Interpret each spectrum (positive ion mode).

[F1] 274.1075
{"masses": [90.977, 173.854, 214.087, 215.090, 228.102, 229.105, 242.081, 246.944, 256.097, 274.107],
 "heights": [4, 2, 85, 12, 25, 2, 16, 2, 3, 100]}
C15H16NO4+; most likely C15H15NO4 as [M+H]+. No structure assigned. (p = 0.97). It comes off at 3.0 min.
Peak assignments: 214.087 C13H12NO2+ loss of C2H4O2; 228.102 C14H14NO2+ loss of CH2O2; 242.081 C14H12NO3+ loss of CH4O; 274.107 C15H16NO4+ (precursor)
Possible structures for C15H15NO4 [M+H]+ (probability): Pyrenoline A, COC1CC(=O)c2c(cc3cc(C)ncc3c2O)C1O: 11%; other: 89%

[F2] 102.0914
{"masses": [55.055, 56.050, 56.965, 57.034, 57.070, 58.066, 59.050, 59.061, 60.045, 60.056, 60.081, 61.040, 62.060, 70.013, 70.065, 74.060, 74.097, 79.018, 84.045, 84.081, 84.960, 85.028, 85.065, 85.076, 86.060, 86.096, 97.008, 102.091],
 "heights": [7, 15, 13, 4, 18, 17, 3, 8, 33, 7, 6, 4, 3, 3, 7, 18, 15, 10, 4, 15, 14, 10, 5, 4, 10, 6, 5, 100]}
The ion is C5H12NO+. (p = 0.99). It comes off at 1.8 min.
Peak assignments: 55.055 C4H7+ loss of CH5NO; 56.050 C3H6N+ loss of C2H6O; 57.034 C3H5O+ loss of C2H7N; 57.070 C4H9+ loss of CH3NO; 58.066 C3H8N+ loss of C2H4O; 59.050 C3H7O+ loss of C2H5N; 60.045 C2H6NO+ loss of C3H6; 60.081 C3H10N+ loss of C2H2O; 62.060 C2H8NO+ loss of C3H4; 70.065 C4H8N+ loss of CH4O; 74.060 C3H8NO+ loss of C2H4; 74.097 C4H12N+ loss of CO; 84.081 C5H10N+ loss of H2O; 85.065 C5H9O+ loss of NH3; 86.060 C4H8NO+ loss of CH4; 102.091 C5H12NO+ (precursor)

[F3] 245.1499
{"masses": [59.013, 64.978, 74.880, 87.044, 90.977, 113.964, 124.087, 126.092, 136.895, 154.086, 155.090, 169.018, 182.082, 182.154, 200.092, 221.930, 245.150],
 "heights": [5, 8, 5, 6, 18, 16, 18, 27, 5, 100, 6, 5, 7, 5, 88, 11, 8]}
The ion is C11H21N2O4+. (p = 0.99). It comes off at 2.2 min.
Peak assignments: 59.013 C2H3O2+; 87.044 C4H7O2+; 126.092 C7H12NO+; 154.086 C8H12NO2+ loss of C3H9NO2; 182.082 C9H12NO3+ loss of C2H9NO; 200.092 C9H14NO4+ loss of C2H7N; 245.150 C11H21N2O4+ (precursor)

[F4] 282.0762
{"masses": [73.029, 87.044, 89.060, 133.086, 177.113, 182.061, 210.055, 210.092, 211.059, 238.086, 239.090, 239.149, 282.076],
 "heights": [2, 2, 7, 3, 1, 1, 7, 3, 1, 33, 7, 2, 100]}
Ion formula probably C16H12NO4+. (p = 0.63). It comes off at 2.6 min.
Peak assignments: 73.029 C3H5O2+; 210.055 C13H8NO2+ loss of C3H4O2; 210.092 C14H12NO+ loss of C2O3; 238.086 C15H12NO2+ loss of CO2; 282.076 C16H12NO4+ (precursor)

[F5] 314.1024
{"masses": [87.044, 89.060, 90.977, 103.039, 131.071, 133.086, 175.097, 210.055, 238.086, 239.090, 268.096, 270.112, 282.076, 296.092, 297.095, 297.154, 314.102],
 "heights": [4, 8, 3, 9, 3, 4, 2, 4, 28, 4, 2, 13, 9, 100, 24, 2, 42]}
C17H16NO5+; most likely C17H15NO5 as [M+H]+. No structure assigned. (p = 0.90). It comes off at 3.0 min.
Peak assignments: 103.039 C4H7O3+; 238.086 C15H12NO2+ loss of C2H4O3; 270.112 C16H16NO3+ loss of CO2; 282.076 C16H12NO4+ loss of CH4O; 296.092 C17H14NO4+ loss of H2O; 314.102 C17H16NO5+ (precursor)

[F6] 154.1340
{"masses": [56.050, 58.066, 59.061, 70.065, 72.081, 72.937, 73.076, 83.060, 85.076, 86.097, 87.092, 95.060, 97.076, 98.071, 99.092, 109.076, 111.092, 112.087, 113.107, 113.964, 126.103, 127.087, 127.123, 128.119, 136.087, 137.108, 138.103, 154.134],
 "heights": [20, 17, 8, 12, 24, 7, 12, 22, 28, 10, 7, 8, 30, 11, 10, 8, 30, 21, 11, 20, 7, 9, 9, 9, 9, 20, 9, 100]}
The ion is C8H16N3+. (p = 0.96). It comes off at 0.6 min.
Peak assignments: 56.050 C3H6N+ loss of C5H10N2; 58.066 C3H8N+ loss of C5H8N2; 59.061 C2H7N2+ loss of C6H9N; 70.065 C4H8N+ loss of C4H8N2; 72.081 C4H10N+ loss of C4H6N2; 73.076 C3H9N2+ loss of C5H7N; 83.060 C4H7N2+ loss of C4H9N; 85.076 C4H9N2+ loss of C4H7N; 86.097 C5H12N+ loss of C3H4N2; 87.092 C4H11N2+ loss of C4H5N; 95.060 C5H7N2+ loss of C3H9N; 97.076 C5H9N2+ loss of C3H7N; 98.071 C4H8N3+ loss of C4H8; 99.092 C5H11N2+ loss of C3H5N; 109.076 C6H9N2+ loss of C2H7N; 111.092 C6H11N2+ loss of C2H5N; 112.087 C5H10N3+ loss of C3H6; 113.107 C6H13N2+ loss of C2H3N; 126.103 C6H12N3+ loss of C2H4; 127.123 C7H15N2+ loss of HCN; 128.119 C6H14N3+ loss of C2H2; 137.108 C8H13N2+ loss of NH3; 138.103 C7H12N3+ loss of CH4; 154.134 C8H16N3+ (precursor)

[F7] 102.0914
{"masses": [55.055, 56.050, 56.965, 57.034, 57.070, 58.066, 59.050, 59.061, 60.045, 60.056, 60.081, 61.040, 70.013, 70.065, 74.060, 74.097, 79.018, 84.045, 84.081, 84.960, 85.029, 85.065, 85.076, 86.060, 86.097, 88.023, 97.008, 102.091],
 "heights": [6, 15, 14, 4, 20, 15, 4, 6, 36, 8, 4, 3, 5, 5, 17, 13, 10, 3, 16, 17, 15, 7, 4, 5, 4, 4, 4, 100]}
The ion is C5H12NO+. (p = 1.00). It comes off at 2.2 min.
Peak assignments: 55.055 C4H7+ loss of CH5NO; 56.050 C3H6N+ loss of C2H6O; 57.034 C3H5O+ loss of C2H7N; 57.070 C4H9+ loss of CH3NO; 58.066 C3H8N+ loss of C2H4O; 59.050 C3H7O+ loss of C2H5N; 60.045 C2H6NO+ loss of C3H6; 60.081 C3H10N+ loss of C2H2O; 70.065 C4H8N+ loss of CH4O; 74.060 C3H8NO+ loss of C2H4; 74.097 C4H12N+ loss of CO; 84.081 C5H10N+ loss of H2O; 85.065 C5H9O+ loss of NH3; 86.060 C4H8NO+ loss of CH4; 102.091 C5H12NO+ (precursor)

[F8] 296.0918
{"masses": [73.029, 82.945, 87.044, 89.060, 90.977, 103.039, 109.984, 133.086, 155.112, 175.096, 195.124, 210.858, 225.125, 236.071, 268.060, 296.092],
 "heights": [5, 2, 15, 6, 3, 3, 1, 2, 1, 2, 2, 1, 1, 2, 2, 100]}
The ion is C17H14NO4+. This ion alone may not settle the call. (p = 0.97). It comes off at 3.0 min.
Peak assignments: 73.029 C3H5O2+; 87.044 C4H7O2+; 103.039 C4H7O3+; 236.071 C15H10NO2+ loss of C2H4O2; 268.060 C15H10NO4+ loss of C2H4; 296.092 C17H14NO4+ (precursor)

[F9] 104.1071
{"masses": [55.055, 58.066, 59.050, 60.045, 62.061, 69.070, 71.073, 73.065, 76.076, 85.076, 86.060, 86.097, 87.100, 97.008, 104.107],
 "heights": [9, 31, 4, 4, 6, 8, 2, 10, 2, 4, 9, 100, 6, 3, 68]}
The ion is C5H14NO+. (p = 1.00). It comes off at 0.8 min.
Peak assignments: 55.055 C4H7+ loss of CH7NO; 58.066 C3H8N+ loss of C2H6O; 59.050 C3H7O+ loss of C2H7N; 62.061 C2H8NO+ loss of C3H6; 69.070 C5H9+ loss of H2O + NH3; 73.065 C4H9O+ loss of CH5N; 86.097 C5H12N+ loss of H2O; 104.107 C5H14NO+ (precursor)

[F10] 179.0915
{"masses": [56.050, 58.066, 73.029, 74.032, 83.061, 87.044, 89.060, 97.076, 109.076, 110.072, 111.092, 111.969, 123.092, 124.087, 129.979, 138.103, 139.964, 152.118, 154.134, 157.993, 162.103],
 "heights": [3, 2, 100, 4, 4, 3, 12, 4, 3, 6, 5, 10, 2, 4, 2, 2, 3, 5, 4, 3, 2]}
C7H15O5+; most likely C7H14O5 as [M+H]+. No structure assigned. (p = 0.96). It comes off at 1.6 min.
Peak assignments: 73.029 C3H5O2+; 89.060 C4H9O2+ loss of C3H6O3
Possible structures for C7H14O5 [M+H]+ (probability): 2-[2-(2-hydroxyethoxy)ethoxy]ethyl formate, O=COCCOCCOCCO: 41%; other: 59%

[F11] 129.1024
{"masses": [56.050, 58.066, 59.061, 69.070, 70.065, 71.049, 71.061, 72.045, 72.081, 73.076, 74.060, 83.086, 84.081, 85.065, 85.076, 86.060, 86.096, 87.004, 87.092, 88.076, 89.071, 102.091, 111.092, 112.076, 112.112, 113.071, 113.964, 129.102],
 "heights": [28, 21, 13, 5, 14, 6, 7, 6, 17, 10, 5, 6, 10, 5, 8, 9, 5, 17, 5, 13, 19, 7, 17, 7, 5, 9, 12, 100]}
The ion is C6H13N2O+. (p = 0.99). It comes off at 0.6 min.
Peak assignments: 56.050 C3H6N+ loss of C3H7NO; 58.066 C3H8N+ loss of C3H5NO; 59.061 C2H7N2+ loss of C4H6O; 69.070 C5H9+ loss of CH4N2O; 70.065 C4H8N+ loss of C2H5NO; 71.049 C4H7O+ loss of C2H6N2; 71.061 C3H7N2+ loss of C3H6O; 72.045 C3H6NO+ loss of C3H7N; 72.081 C4H10N+ loss of C2H3NO; 73.076 C3H9N2+ loss of C3H4O; 74.060 C3H8NO+ loss of C3H5N; 84.081 C5H10N+ loss of CH3NO; 85.065 C5H9O+ loss of CH4N2; 85.076 C4H9N2+ loss of C2H4O; 86.060 C4H8NO+ loss of C2H5N; 86.096 C5H12N+ loss of HNCO; 87.092 C4H11N2+ loss of C2H2O; 88.076 C4H10NO+ loss of C2H3N; 89.071 C3H9N2O+ loss of C3H4; 102.091 C5H12NO+ loss of HCN; 111.092 C6H11N2+ loss of H2O; 112.076 C6H10NO+ loss of NH3; 113.071 C5H9N2O+ loss of CH4; 129.102 C6H13N2O+ (precursor)

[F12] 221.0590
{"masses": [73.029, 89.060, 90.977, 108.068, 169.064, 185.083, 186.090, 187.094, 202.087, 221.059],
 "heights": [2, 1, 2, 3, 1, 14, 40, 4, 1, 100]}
C10H10ClN4+; most likely C10H9ClN4 as [M+H]+. No structure assigned. (p = 0.97). It comes off at 2.7 min.
Peak assignments: 185.083 C10H9N4+ loss of HCl; 186.090 C10H10N4+•; 221.059 C10H10ClN4+ (precursor)
Possible structures for C10H9ClN4 [M+H]+ (probability): 4-N-(6-chloropyridazin-3-yl)benzene-1,4-diamine, Nc1ccc(Nc2ccc(Cl)nn2)cc1: 29%; 4-N-(5-chloropyrimidin-2-yl)benzene-1,4-diamine, Nc1ccc(Nc2ncc(Cl)cn2)cc1: 4%; Nc1ccc(Nc2nccc(Cl)n2)cc1 (in silico): 3%; other: 64%

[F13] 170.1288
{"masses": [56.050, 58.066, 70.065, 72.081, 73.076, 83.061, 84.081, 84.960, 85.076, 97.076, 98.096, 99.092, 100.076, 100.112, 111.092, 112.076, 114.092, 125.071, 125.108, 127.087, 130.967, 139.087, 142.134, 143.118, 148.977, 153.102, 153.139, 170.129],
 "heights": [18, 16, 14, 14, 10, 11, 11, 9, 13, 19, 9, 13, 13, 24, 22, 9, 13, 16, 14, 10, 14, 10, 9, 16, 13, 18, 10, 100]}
The ion is C8H16N3O+. (p = 0.97). It comes off at 0.6 min.
Peak assignments: 56.050 C3H6N+; 58.066 C3H8N+; 70.065 C4H8N+; 72.081 C4H10N+ loss of C4H6N2O; 73.076 C3H9N2+ loss of C5H7NO; 83.061 C4H7N2+ loss of C4H9NO; 84.081 C5H10N+ loss of C3H6N2O; 85.076 C4H9N2+ loss of C4H7NO; 97.076 C5H9N2+ loss of C3H7NO; 98.096 C6H12N+ loss of C2H4N2O; 99.092 C5H11N2+ loss of C3H5NO; 100.076 C5H10NO+ loss of C3H6N2; 100.112 C6H14N+ loss of C2H2N2O; 111.092 C6H11N2+ loss of C2H5NO; 112.076 C6H10NO+ loss of C2H6N2; 114.092 C6H12NO+ loss of C2H4N2; 125.071 C6H9N2O+ loss of C2H7N; 125.108 C7H13N2+ loss of CH3NO; 127.087 C6H11N2O+ loss of C2H5N; 139.087 C7H11N2O+ loss of CH5N; 142.134 C7H16N3+ loss of CO; 143.118 C7H15N2O+ loss of HCN; 153.102 C8H13N2O+ loss of NH3; 170.129 C8H16N3O+ (precursor)

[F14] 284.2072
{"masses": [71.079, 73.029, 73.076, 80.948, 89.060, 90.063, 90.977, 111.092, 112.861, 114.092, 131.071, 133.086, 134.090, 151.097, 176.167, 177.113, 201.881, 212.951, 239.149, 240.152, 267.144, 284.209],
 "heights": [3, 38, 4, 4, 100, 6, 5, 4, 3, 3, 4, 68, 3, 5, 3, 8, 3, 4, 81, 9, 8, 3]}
C12H30NO6+; most likely C12H26O6 as [M+NH4]+. No structure assigned. Class: Organooxygen compounds. (p = 0.91). It comes off at 0.8 min.
Peak assignments: 73.029 C3H5O2+; 89.060 C4H9O2+; 133.086 C6H13O3+; 151.097 C6H15O4+; 239.149 C10H23O6+ loss of C2H7N; 284.209 C12H30NO6+ (precursor)
Possible structures for C12H26O6 [M+NH4]+ (probability): 3,6,9,12,15-Pentaoxaheptadecan-1-ol, CCOCCOCCOCCOCCOCCO: 33%; other: 67%

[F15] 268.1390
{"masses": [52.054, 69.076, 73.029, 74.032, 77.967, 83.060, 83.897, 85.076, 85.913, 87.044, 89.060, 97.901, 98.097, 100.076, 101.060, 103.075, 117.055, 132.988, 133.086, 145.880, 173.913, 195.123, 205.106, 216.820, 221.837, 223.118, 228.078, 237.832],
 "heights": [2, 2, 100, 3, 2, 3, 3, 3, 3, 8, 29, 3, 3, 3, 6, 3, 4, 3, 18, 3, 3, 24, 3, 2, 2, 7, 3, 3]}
C10H22NO7+; most likely C10H18O7 as [M+NH4]+. No structure assigned. Class: Carboxylic acids and derivatives. (p = 0.94). It comes off at 1.8 min.
Peak assignments: 73.029 C3H5O2+; 87.044 C4H7O2+; 89.060 C4H9O2+; 101.060 C5H9O2+; 133.086 C6H13O3+; 195.123 C8H19O5+ loss of C2H3NO2; 223.118 C9H19O6+ loss of CH3NO
Possible structures for C10H18O7 [M+NH4]+ (probability): 2-[2-[2-(2-formyloxyethoxy)ethoxy]ethoxy]ethyl formate, O=COCCOCCOCCOCCOC=O: 39%; O=CC(=O)OCCOCCOCCOCCO (in silico): 6%; other: 55%

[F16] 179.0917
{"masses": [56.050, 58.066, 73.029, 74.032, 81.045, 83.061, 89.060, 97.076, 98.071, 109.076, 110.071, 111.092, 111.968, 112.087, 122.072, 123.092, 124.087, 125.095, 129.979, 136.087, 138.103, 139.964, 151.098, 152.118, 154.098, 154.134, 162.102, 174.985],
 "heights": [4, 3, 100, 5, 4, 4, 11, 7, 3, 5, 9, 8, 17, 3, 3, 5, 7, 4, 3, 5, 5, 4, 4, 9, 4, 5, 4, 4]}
C7H15O5+; most likely C7H14O5 as [M+H]+. No structure assigned. (p = 0.95). It comes off at 0.6 min.
Peak assignments: 73.029 C3H5O2+; 89.060 C4H9O2+ loss of C3H6O3
Possible structures for C7H14O5 [M+H]+ (probability): 2-[2-(2-hydroxyethoxy)ethoxy]ethyl formate, O=COCCOCCOCCO: 41%; other: 59%

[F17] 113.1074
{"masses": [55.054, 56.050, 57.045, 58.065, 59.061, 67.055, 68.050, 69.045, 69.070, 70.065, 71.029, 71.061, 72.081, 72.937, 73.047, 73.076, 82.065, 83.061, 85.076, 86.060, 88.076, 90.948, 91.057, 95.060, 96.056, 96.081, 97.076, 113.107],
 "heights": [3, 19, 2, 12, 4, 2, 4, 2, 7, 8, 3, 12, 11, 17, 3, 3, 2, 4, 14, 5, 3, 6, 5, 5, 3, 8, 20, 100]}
The ion is C6H13N2+. (p = 0.97). It comes off at 0.7 min.
Peak assignments: 55.054 C4H7+ loss of C2H6N2; 56.050 C3H6N+ loss of C3H7N; 57.045 C2H5N2+ loss of C4H8; 58.065 C3H8N+ loss of C3H5N; 59.061 C2H7N2+ loss of C4H6; 67.055 C5H7+ loss of CH6N2; 68.050 C4H6N+ loss of C2H7N; 69.045 C3H5N2+ loss of C3H8; 69.070 C5H9+ loss of CH4N2; 70.065 C4H8N+ loss of C2H5N; 71.061 C3H7N2+ loss of C3H6; 72.081 C4H10N+ loss of C2H3N; 73.076 C3H9N2+ loss of C3H4; 82.065 C5H8N+ loss of CH5N; 83.061 C4H7N2+ loss of C2H6; 85.076 C4H9N2+ loss of C2H4; 96.081 C6H10N+ loss of NH3; 97.076 C5H9N2+ loss of CH4; 113.107 C6H13N2+ (precursor)

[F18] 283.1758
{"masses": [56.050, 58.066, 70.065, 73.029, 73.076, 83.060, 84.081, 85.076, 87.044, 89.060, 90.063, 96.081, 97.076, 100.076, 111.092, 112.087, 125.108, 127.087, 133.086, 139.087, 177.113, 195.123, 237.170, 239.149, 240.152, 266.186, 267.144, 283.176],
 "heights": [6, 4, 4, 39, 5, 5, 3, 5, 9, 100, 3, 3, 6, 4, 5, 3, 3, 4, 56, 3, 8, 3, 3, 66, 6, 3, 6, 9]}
C12H26O7, [M+H]+: Hexaethylene glycol or an isomer (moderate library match). OCCOCCOCCOCCOCCOCCO. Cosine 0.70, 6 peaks. It comes off at 0.4 min.
Peak assignments: 87.044 C4H7O2+; 89.060 C4H9O2+; 133.086 C6H13O3+; 177.113 C8H17O4+; 195.123 C8H19O5+ loss of C4H8O2; 239.149 C10H23O6+ loss of C2H4O; 283.176 C12H27O7+ (precursor)

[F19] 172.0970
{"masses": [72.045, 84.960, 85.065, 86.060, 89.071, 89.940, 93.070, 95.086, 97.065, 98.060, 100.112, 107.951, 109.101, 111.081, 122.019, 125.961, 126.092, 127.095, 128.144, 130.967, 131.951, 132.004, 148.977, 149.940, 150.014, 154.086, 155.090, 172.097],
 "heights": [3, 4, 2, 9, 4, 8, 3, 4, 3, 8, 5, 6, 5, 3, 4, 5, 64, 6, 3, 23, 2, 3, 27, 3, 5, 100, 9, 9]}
The ion is C8H14NO3+. (p = 1.00). It comes off at 2.7 min.
Peak assignments: 86.060 C4H8NO+ loss of C4H6O2; 95.086 C7H11+ loss of CH3NO3; 98.060 C5H8NO+ loss of C3H6O2; 100.112 C6H14N+ loss of C2O3; 126.092 C7H12NO+ loss of CH2O2; 154.086 C8H12NO2+ loss of H2O; 172.097 C8H14NO3+ (precursor)

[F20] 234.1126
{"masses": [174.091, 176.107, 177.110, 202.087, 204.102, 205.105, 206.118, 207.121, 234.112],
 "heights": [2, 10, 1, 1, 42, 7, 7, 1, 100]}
C13H16NO3+; most likely C13H15NO3 as [M+H]+. No structure assigned. (p = 0.76). It comes off at 3.0 min.
Peak assignments: 174.091 C11H12NO+ loss of C2H4O2; 176.107 C11H14NO+ loss of C2H2O2; 204.102 C12H14NO2+ loss of CH2O; 206.118 C12H16NO2+ loss of CO; 234.112 C13H16NO3+ (precursor)

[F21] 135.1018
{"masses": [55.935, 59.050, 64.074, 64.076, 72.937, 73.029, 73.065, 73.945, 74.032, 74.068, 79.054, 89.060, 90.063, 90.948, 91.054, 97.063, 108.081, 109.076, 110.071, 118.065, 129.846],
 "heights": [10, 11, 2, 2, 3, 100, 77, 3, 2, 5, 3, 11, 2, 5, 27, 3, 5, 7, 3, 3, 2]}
C6H15O3+; most likely C6H14O3 as [M+H]+. No structure assigned. Class: Organooxygen compounds. (p = 0.93). It comes off at 2.5 min.
Peak assignments: 59.050 C3H7O+ loss of C3H8O2; 73.029 C3H5O2+ loss of C3H10O; 73.065 C4H9O+ loss of C2H6O2; 89.060 C4H9O2+ loss of C2H6O

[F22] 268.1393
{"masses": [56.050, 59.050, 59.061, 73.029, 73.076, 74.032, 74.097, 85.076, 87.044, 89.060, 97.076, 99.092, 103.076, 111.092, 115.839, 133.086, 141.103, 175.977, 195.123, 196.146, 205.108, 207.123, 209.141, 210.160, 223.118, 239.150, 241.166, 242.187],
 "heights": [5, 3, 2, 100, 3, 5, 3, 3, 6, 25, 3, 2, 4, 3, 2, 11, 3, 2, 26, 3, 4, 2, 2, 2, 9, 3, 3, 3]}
C10H22NO7+; most likely C10H18O7 as [M+NH4]+. No structure assigned. Class: Carboxylic acids and derivatives. (p = 0.93). It comes off at 1.3 min.
Peak assignments: 73.029 C3H5O2+; 87.044 C4H7O2+; 89.060 C4H9O2+; 133.086 C6H13O3+; 195.123 C8H19O5+ loss of C2H3NO2; 223.118 C9H19O6+ loss of CH3NO
Possible structures for C10H18O7 [M+NH4]+ (probability): 2-[2-[2-(2-formyloxyethoxy)ethoxy]ethoxy]ethyl formate, O=COCCOCCOCCOCCOC=O: 39%; O=CC(=O)OCCOCCOCCOCCO (in silico): 6%; other: 55%

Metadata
Mass spectrometer: Q Exactive
Study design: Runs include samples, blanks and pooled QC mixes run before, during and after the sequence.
Method: start of sequence
Run type: pooled QC
Study: Laboratory UC Berkeley Metabolomics
Repository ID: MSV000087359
